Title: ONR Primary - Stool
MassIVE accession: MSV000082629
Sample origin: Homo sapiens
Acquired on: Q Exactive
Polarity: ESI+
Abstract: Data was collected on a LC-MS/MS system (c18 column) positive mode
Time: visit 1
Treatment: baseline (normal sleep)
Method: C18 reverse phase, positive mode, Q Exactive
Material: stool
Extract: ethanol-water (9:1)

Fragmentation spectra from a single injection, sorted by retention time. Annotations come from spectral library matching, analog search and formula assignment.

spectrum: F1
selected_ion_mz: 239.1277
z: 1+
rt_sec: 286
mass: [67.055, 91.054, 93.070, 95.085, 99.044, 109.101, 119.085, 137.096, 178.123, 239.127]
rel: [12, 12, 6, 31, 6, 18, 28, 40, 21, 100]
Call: Composition C13H19O4+; not identified further.
Assigned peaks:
- 67.055 C5H7+
- 91.054 C7H7+
- 93.070 C7H9+
- 95.085 C7H11+
- 99.044 C5H7O2+
- 109.101 C8H13+
- 119.085 C9H11+
- 137.096 C9H13O+
- 239.127 C13H19O4+ (precursor)

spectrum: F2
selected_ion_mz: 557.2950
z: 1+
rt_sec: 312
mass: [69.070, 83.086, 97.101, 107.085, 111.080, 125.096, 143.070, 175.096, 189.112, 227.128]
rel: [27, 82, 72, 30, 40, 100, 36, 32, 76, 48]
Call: Composition C28H45O11+; not identified further.
Assigned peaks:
- 69.070 C5H9+
- 83.086 C6H11+
- 97.101 C7H13+
- 107.085 C8H11+
- 111.080 C7H11O+
- 125.096 C8H13O+
- 143.070 C7H11O3+
- 175.096 C8H15O4+
- 189.112 C9H17O4+
- 227.128 C12H19O4+

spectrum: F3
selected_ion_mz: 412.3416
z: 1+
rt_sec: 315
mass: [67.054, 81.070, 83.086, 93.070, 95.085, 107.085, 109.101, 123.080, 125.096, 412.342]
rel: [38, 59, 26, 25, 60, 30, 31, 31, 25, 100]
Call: Best ion formula, uncertain: C24H46NO4+.
Assigned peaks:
- 67.054 C5H7+
- 81.070 C6H9+
- 83.086 C6H11+
- 93.070 C7H9+
- 95.085 C7H11+
- 107.085 C8H11+
- 109.101 C8H13+
- 123.080 C8H11O+
- 125.096 C8H13O+
- 412.342 C24H46NO4+ (precursor)

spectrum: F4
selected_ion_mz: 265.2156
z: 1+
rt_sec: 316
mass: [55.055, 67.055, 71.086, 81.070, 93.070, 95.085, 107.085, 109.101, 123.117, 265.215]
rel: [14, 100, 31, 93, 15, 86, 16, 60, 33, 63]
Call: Composition C17H29O2+; not identified further.
Assigned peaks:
- 55.055 C4H7+
- 67.055 C5H7+
- 71.086 C5H11+
- 81.070 C6H9+
- 93.070 C7H9+
- 95.085 C7H11+
- 107.085 C8H11+
- 109.101 C8H13+
- 123.117 C9H15+
- 265.215 C17H29O2+ (precursor)

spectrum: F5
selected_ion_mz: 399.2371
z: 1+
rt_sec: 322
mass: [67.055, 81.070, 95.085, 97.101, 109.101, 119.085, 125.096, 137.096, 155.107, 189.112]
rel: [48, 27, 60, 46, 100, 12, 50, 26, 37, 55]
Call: Composition C21H35O7+; not identified further.
Assigned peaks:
- 67.055 C5H7+
- 81.070 C6H9+
- 95.085 C7H11+
- 97.101 C7H13+
- 109.101 C8H13+
- 119.085 C9H11+
- 125.096 C8H13O+
- 137.096 C9H13O+
- 155.107 C9H15O2+
- 189.112 C9H17O4+

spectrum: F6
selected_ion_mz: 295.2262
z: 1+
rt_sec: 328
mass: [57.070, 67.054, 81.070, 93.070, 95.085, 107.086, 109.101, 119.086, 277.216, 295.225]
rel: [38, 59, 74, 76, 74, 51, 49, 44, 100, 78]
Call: Level 3: C18H30O3 | [M+H]+ | FA 18:3;O or isomer. Only the carbons, unsaturation and extra oxygens of the chain are known. Class: fatty acid.
Assigned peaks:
- 57.070 C4H9+
- 67.054 C5H7+
- 81.070 C6H9+
- 93.070 C7H9+
- 95.085 C7H11+
- 107.086 C8H11+
- 109.101 C8H13+
- 119.086 C9H11+
- 277.216 C18H29O2+ (loss of H2O)
- 295.225 C18H31O3+ (precursor)

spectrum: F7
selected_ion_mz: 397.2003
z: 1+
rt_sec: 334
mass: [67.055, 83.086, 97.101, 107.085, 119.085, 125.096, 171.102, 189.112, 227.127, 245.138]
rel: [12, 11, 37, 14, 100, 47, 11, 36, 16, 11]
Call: Precursor ion composition C24H29O5+; no structure assigned.
Assigned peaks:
- 67.055 C5H7+
- 83.086 C6H11+
- 97.101 C7H13+
- 107.085 C8H11+
- 119.085 C9H11+
- 125.096 C8H13O+
- 171.102 C9H15O3+
- 189.112 C9H17O4+
- 227.127 C12H19O4+
- 245.138 C12H21O5+

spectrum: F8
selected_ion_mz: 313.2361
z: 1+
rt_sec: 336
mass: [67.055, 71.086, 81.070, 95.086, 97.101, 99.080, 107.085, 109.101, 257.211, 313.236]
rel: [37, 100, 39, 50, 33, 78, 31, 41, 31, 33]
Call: Composition C18H33O4+; not identified further.
Assigned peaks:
- 67.055 C5H7+
- 71.086 C5H11+
- 81.070 C6H9+
- 95.086 C7H11+
- 97.101 C7H13+
- 99.080 C6H11O+
- 107.085 C8H11+
- 109.101 C8H13+
- 257.211 C15H29O3+ (loss of C3H4O)
- 313.236 C18H33O4+ (precursor)
Candidates, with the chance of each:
- 9-hydroxy-9-(4-hydroxy-5-pentyloxolan-2-yl)nonanoic acid, CCCCCC1OC(C(O)CCCCCCCC(=O)O)CC1O as [M+H-H2O]+: 0.07
- CCCCCC1OC1CC1OC1CCCCCCCC(=O)O as [M+H]+: 0.05
- other: 0.88

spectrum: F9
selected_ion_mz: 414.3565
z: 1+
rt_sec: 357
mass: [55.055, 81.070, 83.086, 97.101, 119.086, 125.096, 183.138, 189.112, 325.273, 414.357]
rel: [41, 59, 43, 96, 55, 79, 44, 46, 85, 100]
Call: The ion is best explained as C24H48NO4+.
Assigned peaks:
- 55.055 C4H7+
- 81.070 C6H9+
- 83.086 C6H11+
- 97.101 C7H13+
- 119.086 C9H11+
- 125.096 C8H13O+
- 183.138 C11H19O2+
- 189.112 C9H17O4+
- 325.273 C20H37O3+ (loss of C4H11NO)
- 414.357 C24H48NO4+ (precursor)

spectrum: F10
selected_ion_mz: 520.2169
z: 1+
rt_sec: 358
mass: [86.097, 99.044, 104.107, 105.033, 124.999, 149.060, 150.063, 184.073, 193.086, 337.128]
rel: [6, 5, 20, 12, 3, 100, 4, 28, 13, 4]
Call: C26H34NO10+; most likely C26H30O10 as [M+NH4]+. No structure assigned. Class: Benzene and substituted derivatives.
Assigned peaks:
- 99.044 C5H7O2+
- 105.033 C7H5O+
- 149.060 C9H9O2+
- 184.073 C9H12O4+•
- 193.086 C11H13O3+
Candidates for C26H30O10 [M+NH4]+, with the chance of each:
- O=C(CCC(=O)OCCOCCOC(=O)c1ccccc1)OCCOCCOC(=O)c1ccccc1 (in silico): 0.23
- other: 0.77

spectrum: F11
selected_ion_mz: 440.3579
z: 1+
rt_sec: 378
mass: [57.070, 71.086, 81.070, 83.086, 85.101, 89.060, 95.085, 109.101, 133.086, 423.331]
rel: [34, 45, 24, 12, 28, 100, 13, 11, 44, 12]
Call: C22H50NO7+; most likely C22H46O7 as [M+NH4]+. No structure assigned. Class: Organooxygen compounds.
Assigned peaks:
- 57.070 C4H9+
- 71.086 C5H11+
- 81.070 C6H9+
- 83.086 C6H11+
- 85.101 C6H13+
- 89.060 C4H9O2+
- 95.085 C7H11+
- 109.101 C8H13+
- 133.086 C6H13O3+
- 423.331 C22H47O7+ (loss of NH3)
Candidates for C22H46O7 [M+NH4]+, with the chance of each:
- CCCCCCCCCCOCCOCCOCCOCCOCCOCCO: 0.43
- CC(C)CCCCCCCOCCOCCOCCOCCOCCOCCO: 0.04
- other: 0.53

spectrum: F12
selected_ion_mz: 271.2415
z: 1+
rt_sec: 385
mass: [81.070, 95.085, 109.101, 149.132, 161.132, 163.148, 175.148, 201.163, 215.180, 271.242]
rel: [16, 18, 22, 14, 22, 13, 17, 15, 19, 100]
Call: Composition C20H31+; not identified further.
Assigned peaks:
- 81.070 C6H9+
- 95.085 C7H11+
- 109.101 C8H13+
- 149.132 C11H17+
- 161.132 C12H17+
- 163.148 C12H19+
- 175.148 C13H19+ (loss of C7H12)
- 201.163 C15H21+ (loss of C5H10)
- 215.180 C16H23+ (loss of C4H8)
- 271.242 C20H31+ (precursor)

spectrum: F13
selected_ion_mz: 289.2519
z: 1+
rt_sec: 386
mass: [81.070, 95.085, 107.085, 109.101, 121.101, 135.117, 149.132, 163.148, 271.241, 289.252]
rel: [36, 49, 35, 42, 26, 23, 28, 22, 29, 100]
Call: Precursor ion composition C20H33O+; no structure assigned.
Assigned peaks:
- 81.070 C6H9+
- 95.085 C7H11+
- 107.085 C8H11+
- 109.101 C8H13+
- 121.101 C9H13+
- 135.117 C10H15+
- 149.132 C11H17+
- 163.148 C12H19+
- 271.241 C20H31+ (loss of H2O)
- 289.252 C20H33O+ (precursor)

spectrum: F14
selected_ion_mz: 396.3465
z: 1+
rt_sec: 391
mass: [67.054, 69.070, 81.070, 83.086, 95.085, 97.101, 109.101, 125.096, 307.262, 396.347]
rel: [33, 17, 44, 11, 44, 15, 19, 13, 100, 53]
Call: C24H46NO3+; most likely C24H46NO3 as [M]+. No structure assigned.
Assigned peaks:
- 67.054 C5H7+
- 69.070 C5H9+
- 81.070 C6H9+
- 83.086 C6H11+
- 95.085 C7H11+
- 97.101 C7H13+
- 109.101 C8H13+
- 125.096 C8H13O+
- 307.262 C20H35O2+ (loss of C4H11NO)
- 396.347 C24H46NO3+ (precursor)

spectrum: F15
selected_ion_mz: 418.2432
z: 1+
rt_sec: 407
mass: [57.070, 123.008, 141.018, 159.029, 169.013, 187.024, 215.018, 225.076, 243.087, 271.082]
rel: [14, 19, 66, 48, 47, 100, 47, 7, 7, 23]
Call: C20H36NO8+; most likely C20H32O8 as [M+NH4]+. No structure assigned. Class: Carboxylic acids and derivatives.
Assigned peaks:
- 57.070 C4H9+
- 141.018 C6H5O4+
- 159.029 C6H7O5+
- 169.013 C7H5O5+
- 187.024 C7H7O6+
- 215.018 C8H7O7+
- 225.076 C11H13O5+
- 243.087 C11H15O6+

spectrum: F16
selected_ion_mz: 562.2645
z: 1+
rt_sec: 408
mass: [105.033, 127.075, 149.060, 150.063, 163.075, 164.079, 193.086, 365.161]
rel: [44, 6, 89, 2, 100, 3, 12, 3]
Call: C29H40NO10+; most likely C29H36O10 as [M+NH4]+. No structure assigned. Class: Benzene and substituted derivatives.
Assigned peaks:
- 105.033 C7H5O+
- 127.075 C7H11O2+
- 149.060 C9H9O2+
- 163.075 C10H11O2+
- 193.086 C11H13O3+

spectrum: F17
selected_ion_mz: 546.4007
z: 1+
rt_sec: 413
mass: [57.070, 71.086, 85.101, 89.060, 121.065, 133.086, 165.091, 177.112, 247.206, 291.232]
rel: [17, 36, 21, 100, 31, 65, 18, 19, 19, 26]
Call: C29H56NO8+; most likely C29H52O8 as [M+NH4]+. No structure assigned. Class: Phenol ethers.
Assigned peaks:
- 57.070 C4H9+
- 71.086 C5H11+
- 85.101 C6H13+
- 121.065 C8H9O+
- 165.091 C10H13O2+
- 291.232 C19H31O2+
Candidates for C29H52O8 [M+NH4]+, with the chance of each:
- CCCCCCCCCc1ccc(OCCOCCOCCOCCOCCOCCOCCO)cc1: 0.49
- CCCCCCC(C)(C)c1ccc(OCCOCCOCCOCCOCCOCCOCCO)cc1: 0.06
- CCC(C)CCC(CC)c1ccc(OCCOCCOCCOCCOCCOCCOCCO)cc1: 0.05
- CC(C)CCCCCCc1ccc(OCCOCCOCCOCCOCCOCCOCCO)cc1: 0.03
- other: 0.37

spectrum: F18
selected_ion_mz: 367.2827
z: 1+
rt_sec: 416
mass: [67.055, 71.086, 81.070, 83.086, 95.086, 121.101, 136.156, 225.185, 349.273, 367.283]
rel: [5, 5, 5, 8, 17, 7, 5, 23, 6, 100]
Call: Best ion formula, uncertain: C22H39O4+.
Assigned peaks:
- 67.055 C5H7+
- 71.086 C5H11+
- 81.070 C6H9+
- 83.086 C6H11+
- 95.086 C7H11+
- 121.101 C9H13+
- 225.185 C14H25O2+
- 349.273 C22H37O3+ (loss of H2O)
- 367.283 C22H39O4+ (precursor)

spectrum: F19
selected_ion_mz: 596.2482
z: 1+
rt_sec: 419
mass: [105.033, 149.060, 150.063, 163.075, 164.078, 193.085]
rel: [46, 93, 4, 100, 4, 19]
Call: C32H38NO10+; most likely C32H34O10 as [M+NH4]+. No structure assigned.
Assigned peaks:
- 105.033 C7H5O+
- 149.060 C9H9O2+
- 163.075 C10H11O2+
- 193.085 C11H13O3+

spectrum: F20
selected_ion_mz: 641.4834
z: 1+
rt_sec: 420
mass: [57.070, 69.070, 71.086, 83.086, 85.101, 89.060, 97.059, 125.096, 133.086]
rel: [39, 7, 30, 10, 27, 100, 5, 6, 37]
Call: Composition C33H69O11+; not identified further. Class: Organooxygen compounds.
Assigned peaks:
- 57.070 C4H9+
- 69.070 C5H9+
- 71.086 C5H11+
- 83.086 C6H11+
- 85.101 C6H13+
- 89.060 C4H9O2+
- 125.096 C8H13O+
- 133.086 C6H13O3+

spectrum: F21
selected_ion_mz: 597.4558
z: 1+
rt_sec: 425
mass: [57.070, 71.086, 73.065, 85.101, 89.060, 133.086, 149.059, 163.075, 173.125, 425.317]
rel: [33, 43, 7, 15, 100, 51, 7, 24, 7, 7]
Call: C31H65O10+; most likely C31H64O10 as [M+H]+. No structure assigned. Class: Organooxygen compounds.
Assigned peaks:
- 57.070 C4H9+
- 71.086 C5H11+
- 73.065 C4H9O+
- 85.101 C6H13+
- 89.060 C4H9O2+
- 133.086 C6H13O3+
- 149.059 C9H9O2+
- 163.075 C10H11O2+
Candidates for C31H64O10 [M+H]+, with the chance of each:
- CCCCCCCCCCCCCOCCOCCOCCOCCOCCOCCOCCOCCOCCO: 0.29
- CC(C)CCCCCCCCCCOCCOCCOCCOCCOCCOCCOCCOCCOCCO: 0.06
- CCCCCCCCCCC(C)COCCOCCOCCOCCOCCOCCOCCOCCOCCO: 0.03
- other: 0.62

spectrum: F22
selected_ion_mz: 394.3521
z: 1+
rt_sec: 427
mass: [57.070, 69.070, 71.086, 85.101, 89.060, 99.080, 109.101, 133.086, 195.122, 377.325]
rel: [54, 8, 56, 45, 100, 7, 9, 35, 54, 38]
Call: C21H48NO5+; most likely C21H44O5 as [M+NH4]+. No structure assigned. Class: Organooxygen compounds.
Assigned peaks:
- 57.070 C4H9+
- 69.070 C5H9+
- 71.086 C5H11+
- 85.101 C6H13+
- 99.080 C6H11O+
- 109.101 C8H13+
- 195.122 C8H19O5+
- 377.325 C21H45O5+ (loss of NH3)
Candidates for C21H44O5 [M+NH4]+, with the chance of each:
- 2-[2-[2-(2-tridecoxyethoxy)ethoxy]ethoxy]ethanol, CCCCCCCCCCCCCOCCOCCOCCOCCO: 0.30
- 2-[2-[2-[2-(11-methyldodecoxy)ethoxy]ethoxy]ethoxy]ethanol, CC(C)CCCCCCCCCCOCCOCCOCCOCCO: 0.05
- other: 0.65

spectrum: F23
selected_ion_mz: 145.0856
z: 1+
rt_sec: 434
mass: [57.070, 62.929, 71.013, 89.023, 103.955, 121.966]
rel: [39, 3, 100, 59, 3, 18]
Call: C7H13O3+; most likely C7H12O3 as [M+H]+. No structure assigned.
Assigned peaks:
- 57.070 C4H9+ (loss of C3H4O3)
- 71.013 C3H3O2+ (loss of C4H10O)
- 89.023 C3H5O3+ (loss of C4H8)
Candidates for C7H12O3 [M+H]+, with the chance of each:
- butyl 3-oxopropanoate, CCCCOC(=O)CC=O: 0.45
- other: 0.55

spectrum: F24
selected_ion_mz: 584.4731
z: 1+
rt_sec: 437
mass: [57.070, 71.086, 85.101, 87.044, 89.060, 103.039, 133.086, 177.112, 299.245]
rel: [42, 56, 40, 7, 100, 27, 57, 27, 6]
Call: C30H66NO9+; most likely C30H62O9 as [M+NH4]+. No structure assigned. Class: Organooxygen compounds.
Assigned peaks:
- 57.070 C4H9+
- 71.086 C5H11+
- 85.101 C6H13+
- 87.044 C4H7O2+
- 89.060 C4H9O2+
- 103.039 C4H7O3+
- 133.086 C6H13O3+
- 177.112 C8H17O4+
Candidates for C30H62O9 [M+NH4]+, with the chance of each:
- CCCCCCCCCCCCCCOCCOCCOCCOCCOCCOCCOCCOCCO: 0.50
- other: 0.50

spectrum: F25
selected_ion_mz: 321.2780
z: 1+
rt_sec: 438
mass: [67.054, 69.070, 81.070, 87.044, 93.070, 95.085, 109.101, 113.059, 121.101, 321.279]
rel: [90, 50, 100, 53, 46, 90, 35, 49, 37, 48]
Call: Composition C21H37O2+; not identified further.
Assigned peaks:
- 67.054 C5H7+
- 69.070 C5H9+
- 81.070 C6H9+
- 87.044 C4H7O2+
- 93.070 C7H9+
- 95.085 C7H11+
- 109.101 C8H13+
- 113.059 C6H9O2+
- 121.101 C9H13+
- 321.279 C21H37O2+ (precursor)

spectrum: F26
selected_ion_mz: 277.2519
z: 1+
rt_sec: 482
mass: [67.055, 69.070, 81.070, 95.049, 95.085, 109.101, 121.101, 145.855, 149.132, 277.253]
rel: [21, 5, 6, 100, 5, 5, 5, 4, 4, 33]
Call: Composition C19H33O+; not identified further.
Assigned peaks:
- 67.055 C5H7+
- 69.070 C5H9+
- 81.070 C6H9+
- 95.049 C6H7O+
- 95.085 C7H11+
- 109.101 C8H13+
- 121.101 C9H13+
- 149.132 C11H17+
- 277.253 C19H33O+ (precursor)

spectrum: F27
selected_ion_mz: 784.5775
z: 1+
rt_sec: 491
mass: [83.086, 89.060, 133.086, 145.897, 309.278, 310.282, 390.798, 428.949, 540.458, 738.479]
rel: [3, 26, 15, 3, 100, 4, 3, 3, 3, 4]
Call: C40H82NO13+; most likely C40H78O13 as [M+NH4]+. No structure assigned.
Assigned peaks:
- 89.060 C4H9O2+
- 133.086 C6H13O3+
- 309.278 C20H37O2+
Candidates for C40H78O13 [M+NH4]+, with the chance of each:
- CCCCCCCCC=CCCCCCCCC(=O)OCCOCCOCCOCCOCCOCCOCCOCCOCCOCCOCCO (in silico): 0.20
- other: 0.80

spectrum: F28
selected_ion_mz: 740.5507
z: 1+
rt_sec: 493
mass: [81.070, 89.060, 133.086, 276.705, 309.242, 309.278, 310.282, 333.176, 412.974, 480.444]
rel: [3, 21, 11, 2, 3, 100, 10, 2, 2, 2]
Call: C38H78NO12+; most likely C38H74O12 as [M+NH4]+. No structure assigned. Class: Fatty Acyls.
Assigned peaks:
- 89.060 C4H9O2+
- 133.086 C6H13O3+
- 309.278 C20H37O2+
Candidates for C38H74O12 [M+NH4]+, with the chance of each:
- CCCCCCCCC=CCCCCCCCC(=O)OCCOCCOCCOCCOCCOCCOCCOCCOCCOCCO (in silico): 0.22
- other: 0.78

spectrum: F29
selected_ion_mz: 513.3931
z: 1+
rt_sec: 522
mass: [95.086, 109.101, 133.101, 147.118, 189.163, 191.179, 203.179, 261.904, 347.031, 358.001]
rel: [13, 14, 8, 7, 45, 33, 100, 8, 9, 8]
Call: Composition C33H53O4+; not identified further. Class: Prenol lipids.
Assigned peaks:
- 95.086 C7H11+
- 109.101 C8H13+
- 133.101 C10H13+
- 189.163 C14H21+
- 191.179 C14H23+
- 203.179 C15H23+

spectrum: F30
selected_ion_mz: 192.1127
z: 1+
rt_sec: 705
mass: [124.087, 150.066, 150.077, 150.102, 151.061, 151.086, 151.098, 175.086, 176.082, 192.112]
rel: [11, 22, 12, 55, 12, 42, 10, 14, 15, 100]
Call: Composition C10H14N3O+; not identified further.
Assigned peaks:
- 124.087 C6H10N3+ (loss of C4H4O)
- 150.066 C7H8N3O+ (loss of C3H6)
- 150.102 C8H12N3+ (loss of C2H2O)
- 151.086 C8H11N2O+ (loss of C2H3N)
- 175.086 C10H11N2O+ (loss of NH3)
- 176.082 C9H10N3O+ (loss of CH4)
- 192.112 C10H14N3O+ (precursor)
